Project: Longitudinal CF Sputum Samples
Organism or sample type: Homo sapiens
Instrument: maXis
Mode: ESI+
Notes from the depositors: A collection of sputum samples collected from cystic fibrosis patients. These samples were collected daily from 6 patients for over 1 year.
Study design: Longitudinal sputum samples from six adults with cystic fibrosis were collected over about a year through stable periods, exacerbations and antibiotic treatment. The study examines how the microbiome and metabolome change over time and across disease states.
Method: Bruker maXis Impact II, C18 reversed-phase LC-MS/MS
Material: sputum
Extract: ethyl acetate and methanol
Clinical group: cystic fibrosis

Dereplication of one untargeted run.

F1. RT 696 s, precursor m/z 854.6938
164.007 4
184.072 100
185.076 23
266.990 6
297.086 4 C14H18O5P+
305.977 4
357.052 5
594.460 5 C35H65NO4P+
647.522 6
710.520 4
791.567 4
792.564 4
794.481 4
795.611 4
796.568 6
851.598 6
851.673 4
852.672 9
854.707 17
Identity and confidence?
[M+H]+ of PC O-42:3, C50H96NO7P (rule-based lipid annotation).

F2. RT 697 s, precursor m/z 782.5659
146.981 21 C2H5NaO4P+
184.072 100
185.076 4
389.300 2
575.497 4
577.516 5
597.484 7
598.490 2
599.502 10 C39H67O4+
600.501 2
721.476 8
722.486 2
723.491 9 C39H73NaO8P+
724.493 3
780.553 8
782.565 12 C42H82NNaO8P+ (precursor)
Identity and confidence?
The ion is C42H82NNaO8P+. Likely class: Glycerophospholipids.

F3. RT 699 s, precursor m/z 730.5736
87.099 2
98.984 2
124.018 2
133.098 2
146.986 2
177.166 2
184.073 100
228.093 2
263.235 2
265.177 4
307.317 3
336.159 2
337.275 26 C24H35N+•
338.273 10
339.287 20 C21H39O3+
340.299 2
345.182 4
363.273 2
392.294 3
393.296 4 C24H41O4+
506.285 3
586.518 2
587.542 2
589.549 7 C39H73O3+
590.559 2
667.532 3
727.489 2
727.561 3
728.509 2
Annotation?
The ion is C41H81NO7P+. Likely class: Glycerophospholipids.

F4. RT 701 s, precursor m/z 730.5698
95.073 2
119.090 2
123.120 2
135.116 4
139.109 2
155.003 2
163.154 3
173.131 2
184.071 100
184.114 3
185.080 2
295.327 3
306.278 3
307.302 3
324.299 3
327.228 3
333.299 3
337.273 49 C21H37O3+
338.278 17
338.420 3
339.286 34 C21H39O3+
340.286 5
360.262 2
363.287 3
364.292 6
367.319 2
392.290 21
393.291 4
397.275 3
419.386 2
574.343 2
587.532 9
589.559 8
661.485 3
728.509 4
728.543 5
What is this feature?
The ion is C41H81NO7P+. Likely class: Glycerophospholipids.

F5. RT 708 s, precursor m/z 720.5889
109.100 6 C8H13+
119.086 7 C9H11+
133.098 6
161.092 7
184.073 100
184.143 7
185.079 11
266.280 9
279.264 7
287.241 9
331.224 8 C21H31O3+
361.273 19 C23H37O3+
364.261 18
577.510 6
603.524 4
Best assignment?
[M+H]+ of PC O-32:0, C40H82NO7P (rule-based lipid annotation).
